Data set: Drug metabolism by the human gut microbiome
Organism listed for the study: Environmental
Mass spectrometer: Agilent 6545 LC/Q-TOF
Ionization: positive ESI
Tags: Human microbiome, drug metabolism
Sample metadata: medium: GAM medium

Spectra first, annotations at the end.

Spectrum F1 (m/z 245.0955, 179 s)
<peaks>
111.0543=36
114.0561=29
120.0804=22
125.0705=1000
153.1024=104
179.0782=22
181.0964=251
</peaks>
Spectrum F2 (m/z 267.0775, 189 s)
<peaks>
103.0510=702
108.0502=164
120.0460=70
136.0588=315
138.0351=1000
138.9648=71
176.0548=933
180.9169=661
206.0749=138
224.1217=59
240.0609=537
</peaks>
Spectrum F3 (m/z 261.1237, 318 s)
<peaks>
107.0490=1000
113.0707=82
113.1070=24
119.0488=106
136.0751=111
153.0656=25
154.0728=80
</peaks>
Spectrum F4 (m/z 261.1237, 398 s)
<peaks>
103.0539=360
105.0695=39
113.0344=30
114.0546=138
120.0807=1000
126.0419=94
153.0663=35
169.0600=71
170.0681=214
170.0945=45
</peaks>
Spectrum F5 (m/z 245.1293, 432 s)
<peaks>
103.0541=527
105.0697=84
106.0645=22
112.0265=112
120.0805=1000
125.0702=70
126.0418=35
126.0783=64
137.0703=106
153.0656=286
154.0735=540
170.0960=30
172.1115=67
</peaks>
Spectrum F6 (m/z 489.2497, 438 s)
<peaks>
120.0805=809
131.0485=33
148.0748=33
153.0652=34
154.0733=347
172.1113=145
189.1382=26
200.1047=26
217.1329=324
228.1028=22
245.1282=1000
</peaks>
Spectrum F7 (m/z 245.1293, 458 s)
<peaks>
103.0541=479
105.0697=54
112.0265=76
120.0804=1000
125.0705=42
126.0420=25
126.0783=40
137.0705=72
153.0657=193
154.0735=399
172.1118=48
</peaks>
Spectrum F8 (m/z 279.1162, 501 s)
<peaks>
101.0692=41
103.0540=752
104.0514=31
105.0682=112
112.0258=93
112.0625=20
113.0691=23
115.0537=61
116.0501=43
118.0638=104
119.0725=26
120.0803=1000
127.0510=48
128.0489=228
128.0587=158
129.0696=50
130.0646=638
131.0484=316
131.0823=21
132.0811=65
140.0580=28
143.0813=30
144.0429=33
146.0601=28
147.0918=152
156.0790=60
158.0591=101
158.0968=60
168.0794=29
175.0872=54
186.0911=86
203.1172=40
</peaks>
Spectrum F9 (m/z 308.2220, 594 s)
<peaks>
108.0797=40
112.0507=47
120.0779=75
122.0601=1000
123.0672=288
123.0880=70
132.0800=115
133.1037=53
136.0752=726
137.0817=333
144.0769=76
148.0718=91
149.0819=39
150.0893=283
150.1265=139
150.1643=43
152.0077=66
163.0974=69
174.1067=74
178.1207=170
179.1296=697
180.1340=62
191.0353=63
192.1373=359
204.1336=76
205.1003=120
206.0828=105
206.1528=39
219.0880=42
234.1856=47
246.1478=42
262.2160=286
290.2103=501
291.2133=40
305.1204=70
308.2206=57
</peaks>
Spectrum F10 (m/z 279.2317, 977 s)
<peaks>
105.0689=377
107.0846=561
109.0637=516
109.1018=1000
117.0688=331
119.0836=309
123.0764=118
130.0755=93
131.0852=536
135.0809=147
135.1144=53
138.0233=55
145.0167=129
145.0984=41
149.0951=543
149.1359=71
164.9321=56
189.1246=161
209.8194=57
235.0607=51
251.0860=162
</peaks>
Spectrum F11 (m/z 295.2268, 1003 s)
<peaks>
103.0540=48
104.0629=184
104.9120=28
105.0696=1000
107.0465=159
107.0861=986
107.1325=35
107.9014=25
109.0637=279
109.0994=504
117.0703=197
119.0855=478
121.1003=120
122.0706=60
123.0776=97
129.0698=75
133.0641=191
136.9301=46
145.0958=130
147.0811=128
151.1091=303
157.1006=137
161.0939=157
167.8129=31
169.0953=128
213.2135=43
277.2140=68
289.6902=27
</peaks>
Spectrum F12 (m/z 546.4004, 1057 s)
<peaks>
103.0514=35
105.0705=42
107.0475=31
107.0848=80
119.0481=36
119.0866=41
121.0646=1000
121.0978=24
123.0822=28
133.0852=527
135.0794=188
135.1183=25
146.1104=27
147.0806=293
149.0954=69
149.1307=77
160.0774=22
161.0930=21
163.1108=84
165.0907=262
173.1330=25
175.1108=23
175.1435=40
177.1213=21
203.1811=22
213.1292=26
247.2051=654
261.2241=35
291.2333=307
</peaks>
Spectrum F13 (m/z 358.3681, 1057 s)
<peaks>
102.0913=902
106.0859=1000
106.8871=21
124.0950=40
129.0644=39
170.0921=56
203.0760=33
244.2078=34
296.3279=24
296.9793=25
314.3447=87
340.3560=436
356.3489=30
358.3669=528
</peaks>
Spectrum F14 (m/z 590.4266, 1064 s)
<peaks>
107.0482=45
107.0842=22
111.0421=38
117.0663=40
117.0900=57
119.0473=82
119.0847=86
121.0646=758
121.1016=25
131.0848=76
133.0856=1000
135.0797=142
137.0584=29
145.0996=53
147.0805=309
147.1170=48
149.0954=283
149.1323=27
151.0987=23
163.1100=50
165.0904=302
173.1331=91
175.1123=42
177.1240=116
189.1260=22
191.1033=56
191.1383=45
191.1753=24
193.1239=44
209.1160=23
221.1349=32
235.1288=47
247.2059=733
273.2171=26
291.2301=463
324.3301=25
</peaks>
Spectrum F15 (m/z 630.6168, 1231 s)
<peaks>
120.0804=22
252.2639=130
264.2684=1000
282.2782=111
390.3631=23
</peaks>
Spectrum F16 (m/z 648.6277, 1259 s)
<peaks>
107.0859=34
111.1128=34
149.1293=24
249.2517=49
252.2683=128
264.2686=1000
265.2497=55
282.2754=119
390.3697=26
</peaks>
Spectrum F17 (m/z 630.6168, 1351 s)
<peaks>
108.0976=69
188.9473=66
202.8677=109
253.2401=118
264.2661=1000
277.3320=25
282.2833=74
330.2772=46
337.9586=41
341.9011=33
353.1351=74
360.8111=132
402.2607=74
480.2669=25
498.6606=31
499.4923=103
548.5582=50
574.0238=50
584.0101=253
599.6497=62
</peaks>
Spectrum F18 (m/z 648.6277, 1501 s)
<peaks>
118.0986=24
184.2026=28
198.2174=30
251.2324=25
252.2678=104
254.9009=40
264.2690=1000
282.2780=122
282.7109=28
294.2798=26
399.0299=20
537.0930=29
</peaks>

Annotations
F1 (245.0955): C10H17N2O3S+; most likely C10H16N2O3S as [M+H]+. No structure assigned.
Fragment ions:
- 125.0705: C6H9N2O+
- 153.1024: C8H13N2O+
- 181.0964: C9H13N2O2+
Ranked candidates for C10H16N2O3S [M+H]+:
- Cyclo(L-Pro-OMet), C[S+]([O-])CCC1NC(=O)C2CCCN2C1=O (0.14)
- not listed (0.86)
F2 (267.0775): C10H16N2NaO3S+; most likely C10H16N2O3S as [M+Na]+. No structure assigned. Another ion of the same compound would help confirm this.
Fragment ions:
- 120.0460: C4H10NOS+
- 138.0351: C5H9NNaS+
F3 (261.1237): Formula C14H16N2O3, ion [M+H]+. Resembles cyclo(tyrosyl-prolyl) (O=C1NC(Cc2ccc(O)cc2)C(=O)N2CCCC12) but not peak for peak; possibly an isomer.
Fragment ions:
- 107.0490: C7H7O+
- 113.0707: C5H9N2O+
- 119.0488: C8H7O+
- 136.0751: C8H10NO+
- 153.0656: C7H9N2O2+
F4 (261.1237): C14H16N2O3, [M+H]+: cyclo(Phe-4-Hyp) or an isomer (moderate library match). O=C1NC(Cc2ccccc2)C(=O)N2CC(O)CC12.
Fragment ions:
- 103.0539: C8H7+
- 105.0695: C8H9+
- 113.0344: C4H5N2O2+
- 114.0546: C5H8NO2+
- 120.0807: C8H10N+
- 153.0663: C7H9N2O2+
- 169.0600: C7H9N2O3+
F5 (245.1293): Composition C14H17N2O2+; not identified further.
Fragment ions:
- 103.0541: C8H7+
- 105.0697: C8H9+
- 120.0805: C8H10N+
- 125.0702: C6H9N2O+
- 137.0703: C7H9N2O+
- 153.0656: C7H9N2O2+
- 172.1115: C12H14N+
F6 (489.2497): Composition C28H33N4O4+; not identified further.
Fragment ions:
- 120.0805: C8H10N+
- 172.1113: C12H14N+
- 217.1329: C13H17N2O+
- 245.1282: C14H17N2O2+
F7 (245.1293): Composition C14H17N2O2+; not identified further.
Fragment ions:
- 103.0541: C8H7+
- 105.0697: C8H9+
- 120.0804: C8H10N+
- 125.0705: C6H9N2O+
- 137.0705: C7H9N2O+
- 153.0657: C7H9N2O2+
- 172.1118: C12H14N+
F8 (279.1162): C14H19N2O2S+; most likely C14H18N2O2S as [M+H]+. No structure assigned.
Fragment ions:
- 101.0692: C4H9N2O+
- 103.0540: C8H7+
- 105.0682: C8H9+
- 115.0537: C9H7+
- 116.0501: C8H6N+
- 118.0638: C8H8N+
- 120.0803: C8H10N+
- 127.0510: C5H7N2O2+
- 128.0489: C9H6N+
- 129.0696: C10H9+
- 130.0646: C9H8N+
- 131.0484: C9H7O+
- 132.0811: C9H10N+
- 147.0918: C9H11N2+
- 156.0790: C11H10N+
- 158.0591: C10H8NO+
- 158.0968: C11H12N+
- 175.0872: C10H11N2O+
- 186.0911: C12H12NO+
Ranked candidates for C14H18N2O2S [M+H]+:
- 3-benzyl-6-(2-methylsulfanylethyl)piperazine-2,5-dione, CSCCC1NC(=O)C(Cc2ccccc2)NC1=O (in silico) (0.21)
- not listed (0.79)
F9 (308.2220): C18H30NO3+; most likely C18H29NO3 as [M+H]+. No structure assigned. Class: Pyridines and derivatives.
Fragment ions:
- 122.0601: C7H8NO+
- 132.0800: C9H10N+
- 136.0752: C8H10NO+
- 150.1265: C10H16N+
- 178.1207: C11H16NO+
- 192.1373: C12H18NO+
- 234.1856: C15H24NO+
- 246.1478: C15H20NO2+
- 262.2160: C17H28NO+
- 290.2103: C18H28NO2+
- 308.2206: C18H30NO3+ (precursor)
F10 (279.2317): Composition C18H31O2+; not identified further.
Fragment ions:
- 105.0689: C8H9+
- 107.0846: C8H11+
- 109.0637: C7H9O+
- 109.1018: C8H13+
- 117.0688: C9H9+
- 131.0852: C10H11+
- 135.0809: C9H11O+
- 149.0951: C10H13O+
F11 (295.2268): C18H31O3+; most likely C18H30O3 as [M+H]+. No structure assigned.
Fragment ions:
- 103.0540: C8H7+
- 105.0696: C8H9+
- 107.0861: C8H11+
- 109.0637: C7H9O+
- 109.0994: C8H13+
- 117.0703: C9H9+
- 119.0855: C9H11+
- 121.1003: C9H13+
- 129.0698: C10H9+
- 133.0641: C9H9O+
- 147.0811: C10H11O+
- 157.1006: C12H13+
- 277.2140: C18H29O2+
F12 (546.4004): C29H56NO8+; most likely C29H52O8 as [M+NH4]+. No structure assigned.
Fragment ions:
- 105.0705: C8H9+
- 107.0848: C8H11+
- 121.0646: C8H9O+
- 135.0794: C9H11O+
- 147.0806: C10H11O+
- 149.0954: C10H13O+
- 149.1307: C11H17+
- 163.1108: C11H15O+
- 165.0907: C10H13O2+
- 247.2051: C17H27O+
- 291.2333: C19H31O2+
Ranked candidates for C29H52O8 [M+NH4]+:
- CCCCCCCCCc1ccc(OCCOCCOCCOCCOCCOCCOCCO)cc1 (0.20)
- CCCCCCC(C)(C)c1ccc(OCCOCCOCCOCCOCCOCCOCCO)cc1 (0.17)
- not listed (0.63)
F13 (358.3681): Composition C22H48NO2+; not identified further.
Fragment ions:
- 102.0913: C5H12NO+
- 106.0859: C4H12NO2+
- 340.3560: C22H46NO+
- 358.3669: C22H48NO2+ (precursor)
Ranked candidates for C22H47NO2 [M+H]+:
- Stearyldiethanolamine, CCCCCCCCCCCCCCCCCCN(CCO)CCO (0.11)
- not listed (0.89)
F14 (590.4266): C31H60NO9+; most likely C31H56O9 as [M+NH4]+. No structure assigned.
Fragment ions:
- 107.0482: C7H7O+
- 117.0900: C6H13O2+
- 119.0473: C8H7O+
- 119.0847: C9H11+
- 121.0646: C8H9O+
- 131.0848: C10H11+
- 135.0797: C9H11O+
- 145.0996: C11H13+
- 147.0805: C10H11O+
- 147.1170: C11H15+
- 149.0954: C10H13O+
- 163.1100: C11H15O+
- 165.0904: C10H13O2+
- 173.1331: C13H17+
- 175.1123: C12H15O+
- 247.2059: C17H27O+
- 291.2301: C19H31O2+
Ranked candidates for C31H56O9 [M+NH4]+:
- CCCCCCCCCc1ccc(OCCOCCOCCOCCOCCOCCOCCOCCO)cc1 (0.48)
- CCC(C)CCC(CC)c1ccc(OCCOCCOCCOCCOCCOCCOCCOCCO)cc1 (0.04)
- CCCCCCC(C)(C)c1ccc(OCCOCCOCCOCCOCCOCCOCCOCCO)cc1 (0.04)
- CCCCC(CCCC)c1ccc(OCCOCCOCCOCCOCCOCCOCCOCCO)cc1 (0.03)
- not listed (0.41)
F15 (630.6168): Lipid: Cer 18:1;O2/24:1 (C42H81NO3, [M+H-H2O]+). Double-bond positions are not determined.
Fragment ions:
- 264.2684: C18H34N+
- 282.2782: C18H36NO+
F16 (648.6277): Cer 18:1;O2/24:1, C42H81NO3, [M+H]+; ceramide by its class-specific fragments.
Fragment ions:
- 252.2683: C17H34N+
- 264.2686: C18H34N+
- 265.2497: C18H33O+
F17 (630.6168): ceramide; Cer 18:1;O2/24:1; C42H81NO3; [M+H-H2O]+.
Fragment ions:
- 264.2661: C18H34N+
- 330.2772: C22H36NO+
F18 (648.6277): [M+H]+ of Cer 18:1;O2/24:1, C42H81NO3 (rule-based lipid annotation).
Fragment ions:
- 252.2678: C17H34N+
- 264.2690: C18H34N+
- 282.2780: C18H36NO+
